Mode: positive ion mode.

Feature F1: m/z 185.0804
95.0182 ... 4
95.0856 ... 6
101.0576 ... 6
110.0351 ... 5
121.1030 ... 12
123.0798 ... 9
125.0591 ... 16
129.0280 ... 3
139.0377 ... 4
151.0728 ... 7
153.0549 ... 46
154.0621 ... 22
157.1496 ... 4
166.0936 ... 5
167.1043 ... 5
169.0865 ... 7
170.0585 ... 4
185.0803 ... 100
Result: Ion formula C9H13O4+; adduct and structure open. tR 159 s.
Candidates for C9H12O4 [M+H]+, with the chance of each: 0.24 3,4,5-Trimethoxyphenol, COc1cc(O)cc(OC)c1OC | 0.06 2,4,5-trimethoxyphenol, COc1cc(OC)c(OC)cc1O | 0.70 other
Assigned peaks: 185.0803 = C9H13O4+ (precursor) | 154.0621 = C8H10O3+• | 153.0549 = C8H9O3+ loss of CH4O | 125.0591 = C7H9O2+ loss of C2H4O2 | 123.0798 = C8H11O+ loss of CH2O3 | 95.0856 = C7H11+ loss of C2H2O4

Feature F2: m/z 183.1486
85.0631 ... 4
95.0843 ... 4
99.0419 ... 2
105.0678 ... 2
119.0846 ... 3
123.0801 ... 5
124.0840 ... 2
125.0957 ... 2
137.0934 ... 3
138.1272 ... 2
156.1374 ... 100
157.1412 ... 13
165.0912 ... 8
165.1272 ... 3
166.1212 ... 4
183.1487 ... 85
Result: Likely formula C10H18N2O ([M+H]+, ion C10H19N2O+). tR 199 s.
Assigned peaks: 183.1487 = C10H19N2O+ (precursor) | 156.1374 = C9H18NO+ loss of HCN | 123.0801 = C8H11O+ loss of C2H8N2

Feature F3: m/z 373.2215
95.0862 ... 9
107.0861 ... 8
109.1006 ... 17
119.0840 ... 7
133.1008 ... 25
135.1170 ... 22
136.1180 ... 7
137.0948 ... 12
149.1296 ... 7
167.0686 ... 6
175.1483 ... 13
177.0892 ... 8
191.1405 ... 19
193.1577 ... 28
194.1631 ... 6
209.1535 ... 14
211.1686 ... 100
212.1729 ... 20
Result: C19H32O7, [M+H]+: CC1=C(CCC(C)OC2OC(CO)C(O)C(O)C2O)C(C)(C)CC(=O)C1 or an isomer (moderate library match). Alternative with the same formula: 3,5,5-Trimethyl-4-[3-(beta-D-glucopyranosyloxy)butyl]-2-cyclohexene-1-one (CC1=CC(=O)CC(C)(C)C1CCC(C)OC1OC(CO)C(O)C(O)C1O). tR 200 s.
Assigned peaks: 211.1686 = C13H23O2+ | 193.1577 = C13H21O+ | 175.1483 = C13H19+ | 135.1170 = C10H15+ | 133.1008 = C10H13+ | 109.1006 = C8H13+ | 107.0861 = C8H11+ | 95.0862 = C7H11+

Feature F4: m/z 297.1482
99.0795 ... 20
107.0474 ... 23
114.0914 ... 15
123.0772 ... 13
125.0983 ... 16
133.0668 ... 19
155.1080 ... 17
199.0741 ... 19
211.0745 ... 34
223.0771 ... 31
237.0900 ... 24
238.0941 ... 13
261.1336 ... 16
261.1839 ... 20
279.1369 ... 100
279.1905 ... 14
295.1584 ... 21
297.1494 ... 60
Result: Ion formula C19H21O3+; adduct and structure open. tR 213 s.
Assigned peaks: 297.1494 = C19H21O3+ (precursor) | 279.1369 = C19H19O2+ loss of H2O | 237.0900 = C16H13O2+ loss of C3H8O | 211.0745 = C14H11O2+ loss of C5H10O | 199.0741 = C13H11O2+ loss of C6H10O | 99.0795 = C6H11O+

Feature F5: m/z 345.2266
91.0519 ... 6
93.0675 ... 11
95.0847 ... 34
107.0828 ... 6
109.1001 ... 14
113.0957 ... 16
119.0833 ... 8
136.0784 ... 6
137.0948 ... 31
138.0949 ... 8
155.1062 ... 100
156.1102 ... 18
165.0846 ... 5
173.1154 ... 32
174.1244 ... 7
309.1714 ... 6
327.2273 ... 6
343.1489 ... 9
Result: Ion formula C18H33O6+; adduct and structure open. tR 229 s.
Assigned peaks: 155.1062 = C9H15O2+ | 113.0957 = C7H13O+ | 95.0847 = C7H11+

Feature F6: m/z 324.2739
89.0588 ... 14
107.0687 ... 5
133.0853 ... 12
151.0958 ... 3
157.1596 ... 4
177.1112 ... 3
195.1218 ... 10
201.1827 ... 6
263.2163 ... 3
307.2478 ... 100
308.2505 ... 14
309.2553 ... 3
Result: Likely formula C16H34O5 ([M+NH4]+, ion C16H38NO5+). Likely class: Organooxygen compounds. tR 324 s.
Candidates for C16H34O5 [M+NH4]+, with the chance of each: 0.47 CCCCCCCCOCCOCCOCCOCCO | 0.11 2-[2-[2-[2-(6-methylheptoxy)ethoxy]ethoxy]ethoxy]ethanol, CC(C)CCCCCOCCOCCOCCOCCO | 0.09 2-[2-[2-[2-(5-methylheptoxy)ethoxy]ethoxy]ethoxy]ethanol, CCC(C)CCCCOCCOCCOCCOCCO | 0.06 2-[2-[2-[2-(3-methylheptoxy)ethoxy]ethoxy]ethoxy]ethanol, CCCCC(C)CCOCCOCCOCCOCCO | 0.27 other
Assigned peaks: 307.2478 = C16H35O5+ loss of NH3 | 195.1218 = C8H19O5+ | 133.0853 = C6H13O3+ | 89.0588 = C4H9O2+

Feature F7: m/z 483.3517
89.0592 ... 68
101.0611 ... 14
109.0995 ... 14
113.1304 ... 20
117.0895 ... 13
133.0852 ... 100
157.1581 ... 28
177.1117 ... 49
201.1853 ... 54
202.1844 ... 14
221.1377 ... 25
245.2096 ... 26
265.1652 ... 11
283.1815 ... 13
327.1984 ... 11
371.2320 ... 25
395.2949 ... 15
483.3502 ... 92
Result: Likely formula C24H50O9 ([M+H]+, ion C24H51O9+). Likely class: Organooxygen compounds. tR 333 s.
Candidates for C24H50O9 [M+H]+, with the chance of each: 0.27 CCCCCCCCOCCOCCOCCOCCOCCOCCOCCOCCO | 0.73 other
Assigned peaks: 483.3502 = C24H51O9+ (precursor) | 265.1652 = C12H25O6+ | 245.2096 = C14H29O3+ | 221.1377 = C10H21O5+ | 201.1853 = C12H25O2+ | 177.1117 = C8H17O4+ | 157.1581 = C10H21O+ | 133.0852 = C6H13O3+ | 89.0592 = C4H9O2+

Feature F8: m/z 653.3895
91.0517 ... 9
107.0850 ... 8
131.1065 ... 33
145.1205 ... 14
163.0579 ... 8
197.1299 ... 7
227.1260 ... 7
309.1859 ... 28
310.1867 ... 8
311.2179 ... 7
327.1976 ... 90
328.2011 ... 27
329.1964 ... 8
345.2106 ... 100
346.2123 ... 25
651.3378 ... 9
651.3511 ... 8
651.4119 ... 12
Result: Ion formula C36H61O6S2+; adduct and structure open. Likely class: Benzene and substituted derivatives. tR 357 s.
Assigned peaks: 345.2106 = C18H33O4S+ | 309.1859 = C21H25O2+ | 163.0579 = C10H11S+ | 131.1065 = C7H15O2+ | 107.0850 = C8H11+

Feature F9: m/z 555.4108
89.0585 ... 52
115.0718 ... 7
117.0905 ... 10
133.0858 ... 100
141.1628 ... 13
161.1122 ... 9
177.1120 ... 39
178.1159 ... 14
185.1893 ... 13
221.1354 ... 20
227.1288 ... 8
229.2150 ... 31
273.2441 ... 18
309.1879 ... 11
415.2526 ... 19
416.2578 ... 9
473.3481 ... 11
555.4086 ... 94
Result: Likely formula C28H58O10 ([M+H]+, ion C28H59O10+). Likely class: Organooxygen compounds. tR 376 s.
Candidates for C28H58O10 [M+H]+, with the chance of each: 0.27 CCCCCCCCCCOCCOCCOCCOCCOCCOCCOCCOCCOCCO | 0.73 other
Assigned peaks: 555.4086 = C28H59O10+ (precursor) | 473.3481 = C26H49O7+ loss of C2H10O3 | 415.2526 = C18H39O10+ | 273.2441 = C16H33O3+ | 229.2150 = C14H29O2+ | 227.1288 = C12H19O4+ | 185.1893 = C12H25O+ | 177.1120 = C8H17O4+ | 141.1628 = C10H21+ | 133.0858 = C6H13O3+ | 117.0905 = C6H13O2+

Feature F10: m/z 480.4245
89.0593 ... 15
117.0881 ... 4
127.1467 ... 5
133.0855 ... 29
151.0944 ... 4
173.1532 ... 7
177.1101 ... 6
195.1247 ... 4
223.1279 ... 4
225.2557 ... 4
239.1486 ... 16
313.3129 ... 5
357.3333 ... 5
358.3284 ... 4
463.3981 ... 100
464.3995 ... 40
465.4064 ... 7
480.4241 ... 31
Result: Likely formula C26H54O6 ([M+NH4]+, ion C26H58NO6+). Likely class: Organooxygen compounds. tR 496 s.
Candidates for C26H54O6 [M+NH4]+, with the chance of each: 0.46 2-[2-[2-[2-(2-hexadecoxyethoxy)ethoxy]ethoxy]ethoxy]ethanol, CCCCCCCCCCCCCCCCOCCOCCOCCOCCOCCO | 0.54 other
Assigned peaks: 480.4241 = C26H58NO6+ (precursor) | 463.3981 = C26H55O6+ loss of NH3 | 239.1486 = C10H23O6+ | 173.1532 = C10H21O2+

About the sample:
Listed for the study as a whole: Homo sapiens, environmental samples
MS platform: maXis
Preparation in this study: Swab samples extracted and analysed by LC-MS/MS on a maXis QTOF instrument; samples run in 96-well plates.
Run details: material: house floor surface
Dataset: Amazon skin and environmental samples
Tags: Amazon, skin, environment
Repository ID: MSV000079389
